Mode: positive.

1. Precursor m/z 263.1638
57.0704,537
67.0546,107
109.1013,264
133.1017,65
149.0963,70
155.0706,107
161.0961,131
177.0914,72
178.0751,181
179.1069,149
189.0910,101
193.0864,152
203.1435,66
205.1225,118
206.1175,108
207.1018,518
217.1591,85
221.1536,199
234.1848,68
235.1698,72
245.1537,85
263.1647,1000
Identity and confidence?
Ion formula C16H23O3+; adduct and structure open. Eluted at 3.6 min.

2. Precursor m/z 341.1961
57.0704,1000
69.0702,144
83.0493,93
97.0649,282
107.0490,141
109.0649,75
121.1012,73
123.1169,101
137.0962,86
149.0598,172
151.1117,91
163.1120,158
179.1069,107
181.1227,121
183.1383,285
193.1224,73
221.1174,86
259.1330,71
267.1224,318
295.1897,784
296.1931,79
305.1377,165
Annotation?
Ion formula C18H29O6+; adduct and structure open. Eluted at 3.7 min.

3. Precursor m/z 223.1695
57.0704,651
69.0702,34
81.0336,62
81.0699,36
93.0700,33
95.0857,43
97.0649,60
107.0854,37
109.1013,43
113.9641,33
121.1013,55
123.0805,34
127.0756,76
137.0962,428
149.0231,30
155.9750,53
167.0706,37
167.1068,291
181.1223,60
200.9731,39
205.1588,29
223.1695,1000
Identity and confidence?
C14H23O2+; most likely C14H22O2 as [M+H]+. No structure assigned. Eluted at 3.7 min.

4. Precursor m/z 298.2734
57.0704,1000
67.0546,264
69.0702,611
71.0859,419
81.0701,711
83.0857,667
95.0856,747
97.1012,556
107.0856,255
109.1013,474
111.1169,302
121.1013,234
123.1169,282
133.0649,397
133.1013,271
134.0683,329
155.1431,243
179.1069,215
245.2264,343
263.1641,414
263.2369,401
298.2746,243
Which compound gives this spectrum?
Ion formula C18H36NO2+; adduct and structure open. Eluted at 3.7 min.

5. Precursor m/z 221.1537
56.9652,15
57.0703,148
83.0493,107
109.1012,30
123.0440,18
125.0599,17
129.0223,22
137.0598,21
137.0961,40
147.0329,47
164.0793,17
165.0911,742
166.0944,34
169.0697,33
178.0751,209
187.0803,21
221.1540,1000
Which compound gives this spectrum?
C14H21O2+; most likely C14H20O2 as [M+H]+. No structure assigned. Eluted at 3.5 min.

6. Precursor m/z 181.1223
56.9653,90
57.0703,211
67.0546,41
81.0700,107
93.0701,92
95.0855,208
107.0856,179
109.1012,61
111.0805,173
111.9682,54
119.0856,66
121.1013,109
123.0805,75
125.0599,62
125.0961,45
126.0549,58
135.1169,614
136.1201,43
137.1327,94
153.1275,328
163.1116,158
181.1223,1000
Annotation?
Assigned ions: 153.1275 C10H17O+, 135.1169 C10H15+, 95.0855 C7H11+, 57.0703 C4H9+. Ion formula C11H17O2+; adduct and structure open. Eluted at 3.8 min.

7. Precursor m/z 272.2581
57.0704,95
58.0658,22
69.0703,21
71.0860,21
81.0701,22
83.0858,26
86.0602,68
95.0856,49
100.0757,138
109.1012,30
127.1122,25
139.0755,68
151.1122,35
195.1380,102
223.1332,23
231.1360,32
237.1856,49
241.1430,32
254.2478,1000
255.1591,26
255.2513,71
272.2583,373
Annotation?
C16H34NO2+; most likely C16H33NO2 as [M+H]+. No structure assigned. Eluted at 3.6 min.
Candidates for C16H33NO2 [M+H]+, with the chance of each: CCCCCCCCCCCCN1CCOC(O)C1 (in silico) 0.11; something else 0.89

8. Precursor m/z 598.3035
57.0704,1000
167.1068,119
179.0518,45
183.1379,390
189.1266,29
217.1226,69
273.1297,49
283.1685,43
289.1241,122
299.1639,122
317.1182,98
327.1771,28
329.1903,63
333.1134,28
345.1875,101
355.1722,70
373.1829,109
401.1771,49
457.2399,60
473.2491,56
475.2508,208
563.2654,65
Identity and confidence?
No confident match or formula. Eluted at 3.6 min.

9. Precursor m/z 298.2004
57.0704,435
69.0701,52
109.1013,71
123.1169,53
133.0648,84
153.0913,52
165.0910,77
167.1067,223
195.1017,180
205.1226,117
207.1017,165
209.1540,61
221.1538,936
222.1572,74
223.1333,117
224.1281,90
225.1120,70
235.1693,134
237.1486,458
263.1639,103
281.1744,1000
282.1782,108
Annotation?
C16H28NO4+; most likely C16H24O4 as [M+NH4]+. No structure assigned. Eluted at 3.6 min.

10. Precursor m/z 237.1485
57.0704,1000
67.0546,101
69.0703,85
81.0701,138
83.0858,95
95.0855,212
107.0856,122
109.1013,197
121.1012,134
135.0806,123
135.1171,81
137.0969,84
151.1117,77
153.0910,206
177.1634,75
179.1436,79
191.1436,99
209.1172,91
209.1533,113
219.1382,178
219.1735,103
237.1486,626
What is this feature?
Main product ions: 153.0910 C9H13O2+, 95.0855 C7H11+, 57.0704 C4H9+. Ion formula C14H21O3+; adduct and structure open. Eluted at 3.6 min.

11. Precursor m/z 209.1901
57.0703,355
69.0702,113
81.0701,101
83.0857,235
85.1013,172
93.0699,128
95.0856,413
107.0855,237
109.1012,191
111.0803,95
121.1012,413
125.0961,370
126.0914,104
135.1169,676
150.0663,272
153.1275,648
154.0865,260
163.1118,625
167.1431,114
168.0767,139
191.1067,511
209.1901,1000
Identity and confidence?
Assigned ions: 153.1275 C10H17O+, 135.1169 C10H15+. Ion formula C14H25O+; adduct and structure open. Eluted at 3.7 min.
Candidates for C14H26O2 [M+H-H2O]+, with the chance of each: 2,4,7,9-Tetramethyl-5-decyne-4,7-diol, CC(C)CC(C)(O)C#CC(C)(O)CC(C)C 0.21; something else 0.79

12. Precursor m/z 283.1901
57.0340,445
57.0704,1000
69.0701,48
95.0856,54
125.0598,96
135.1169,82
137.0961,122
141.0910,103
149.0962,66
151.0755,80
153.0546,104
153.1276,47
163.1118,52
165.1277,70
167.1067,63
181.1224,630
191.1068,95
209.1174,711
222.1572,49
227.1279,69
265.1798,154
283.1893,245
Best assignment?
Ion formula C16H27O4+; adduct and structure open. Eluted at 3.7 min.

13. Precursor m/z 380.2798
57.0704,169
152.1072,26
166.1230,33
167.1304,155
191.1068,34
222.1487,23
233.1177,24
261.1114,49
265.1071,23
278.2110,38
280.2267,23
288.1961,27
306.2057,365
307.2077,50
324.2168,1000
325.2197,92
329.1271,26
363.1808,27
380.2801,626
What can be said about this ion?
Fragments: 324.2168 C18H30NO4+, 306.2057 C18H28NO3+. Ion formula C22H38NO4+; adduct and structure open. Eluted at 3.6 min.

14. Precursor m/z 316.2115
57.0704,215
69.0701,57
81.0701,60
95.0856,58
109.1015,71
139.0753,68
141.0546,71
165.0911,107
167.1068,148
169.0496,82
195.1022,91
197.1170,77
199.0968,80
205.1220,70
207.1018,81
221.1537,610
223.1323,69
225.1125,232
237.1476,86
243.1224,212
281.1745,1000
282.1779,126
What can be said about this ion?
Peaks explained: 281.1745 C16H25O4+, 221.1537 C14H21O2+, 57.0704 C4H9+. C16H30NO5+; most likely C16H26O5 as [M+NH4]+. No structure assigned. Eluted at 3.6 min.

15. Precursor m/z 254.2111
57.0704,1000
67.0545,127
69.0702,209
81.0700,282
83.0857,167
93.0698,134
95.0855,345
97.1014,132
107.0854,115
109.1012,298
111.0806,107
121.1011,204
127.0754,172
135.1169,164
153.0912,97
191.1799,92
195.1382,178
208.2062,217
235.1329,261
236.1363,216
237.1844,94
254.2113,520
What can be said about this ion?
Peaks explained: 208.2062 C14H26N+, 109.1012 C8H13+, 95.0855 C7H11+, 81.0700 C6H9+, 69.0702 C5H9+, 57.0704 C4H9+. Ion formula C15H28NO2+; adduct and structure open. Eluted at 3.5 min.

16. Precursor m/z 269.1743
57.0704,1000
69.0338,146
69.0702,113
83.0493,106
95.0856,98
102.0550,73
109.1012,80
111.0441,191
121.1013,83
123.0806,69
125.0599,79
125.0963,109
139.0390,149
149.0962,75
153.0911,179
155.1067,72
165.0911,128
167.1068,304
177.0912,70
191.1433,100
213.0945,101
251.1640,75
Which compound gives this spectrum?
Peaks explained: 167.1068 C10H15O2+, 153.0911 C9H13O2+, 111.0441 C6H7O2+, 57.0704 C4H9+. Ion formula C15H25O4+; adduct and structure open. Eluted at 3.6 min.

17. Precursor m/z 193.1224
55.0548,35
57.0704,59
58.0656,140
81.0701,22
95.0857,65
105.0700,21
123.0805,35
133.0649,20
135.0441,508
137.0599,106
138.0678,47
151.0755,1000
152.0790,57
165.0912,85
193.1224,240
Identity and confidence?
Ion formula C12H17O2+; adduct and structure open. Eluted at 3.6 min.

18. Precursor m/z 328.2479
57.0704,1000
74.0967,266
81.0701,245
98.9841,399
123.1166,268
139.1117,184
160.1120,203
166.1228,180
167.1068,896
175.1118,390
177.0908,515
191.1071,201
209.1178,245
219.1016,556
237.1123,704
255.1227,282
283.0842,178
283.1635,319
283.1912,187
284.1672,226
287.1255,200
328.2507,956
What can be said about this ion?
Ion formula C18H34NO4+; adduct and structure open. Eluted at 3.8 min.

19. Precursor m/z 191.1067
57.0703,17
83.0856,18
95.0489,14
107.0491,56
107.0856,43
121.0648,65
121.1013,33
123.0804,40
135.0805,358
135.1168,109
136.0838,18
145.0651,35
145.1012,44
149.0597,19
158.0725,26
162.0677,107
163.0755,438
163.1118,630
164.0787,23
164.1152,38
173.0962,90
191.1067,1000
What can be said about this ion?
Ion formula C12H15O2+; adduct and structure open. Eluted at 3.7 min.

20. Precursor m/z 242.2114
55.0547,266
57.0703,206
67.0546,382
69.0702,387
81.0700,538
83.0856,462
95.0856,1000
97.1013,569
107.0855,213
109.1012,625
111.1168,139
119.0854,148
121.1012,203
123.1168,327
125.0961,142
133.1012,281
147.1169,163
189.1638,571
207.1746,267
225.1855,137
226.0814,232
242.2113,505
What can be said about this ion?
Ion formula C14H28NO2+; adduct and structure open. Eluted at 3.6 min.

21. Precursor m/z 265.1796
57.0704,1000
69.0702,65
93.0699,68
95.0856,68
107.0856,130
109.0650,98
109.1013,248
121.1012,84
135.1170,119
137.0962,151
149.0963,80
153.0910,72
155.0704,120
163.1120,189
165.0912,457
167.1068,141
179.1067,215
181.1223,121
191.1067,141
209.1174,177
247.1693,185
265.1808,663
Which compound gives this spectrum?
Ion formula C16H25O3+; adduct and structure open. Eluted at 3.8 min.

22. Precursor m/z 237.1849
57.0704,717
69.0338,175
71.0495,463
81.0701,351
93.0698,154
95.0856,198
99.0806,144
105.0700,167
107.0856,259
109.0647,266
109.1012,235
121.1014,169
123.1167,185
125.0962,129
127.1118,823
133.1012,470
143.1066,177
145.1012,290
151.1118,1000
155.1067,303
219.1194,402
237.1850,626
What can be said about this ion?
Ion formula C15H25O2+; adduct and structure open. Eluted at 3.6 min.

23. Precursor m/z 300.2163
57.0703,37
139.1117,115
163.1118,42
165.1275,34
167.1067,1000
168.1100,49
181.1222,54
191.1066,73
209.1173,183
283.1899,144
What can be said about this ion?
C16H30NO4+; most likely C16H26O4 as [M+NH4]+. No structure assigned. Eluted at 3.8 min.

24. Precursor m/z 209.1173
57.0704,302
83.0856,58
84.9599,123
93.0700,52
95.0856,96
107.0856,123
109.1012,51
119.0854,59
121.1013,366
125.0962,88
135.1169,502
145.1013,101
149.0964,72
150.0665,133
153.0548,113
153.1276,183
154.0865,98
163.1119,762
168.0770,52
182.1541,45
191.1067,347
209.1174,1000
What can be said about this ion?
Ion formula C12H17O3+; adduct and structure open. May be an in-source fragment of scan 18. Eluted at 3.8 min.

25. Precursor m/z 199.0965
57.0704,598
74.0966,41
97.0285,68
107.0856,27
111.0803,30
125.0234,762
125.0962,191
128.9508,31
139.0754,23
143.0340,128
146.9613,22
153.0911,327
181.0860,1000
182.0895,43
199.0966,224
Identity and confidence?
Fragment formulas: 181.0860 C10H13O3+, 153.0911 C9H13O2+, 125.0234 C6H5O3+, 57.0704 C4H9+. C10H15O4+; most likely C10H14O4 as [M+H]+. No structure assigned. Eluted at 3.6 min.

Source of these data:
Source given for the study: environmental samples
Instrument: Q Exactive
Preparation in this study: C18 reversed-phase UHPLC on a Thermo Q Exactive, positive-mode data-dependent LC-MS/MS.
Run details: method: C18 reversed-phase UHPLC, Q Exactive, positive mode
Project: EMP 500 Metabolomics
Keywords: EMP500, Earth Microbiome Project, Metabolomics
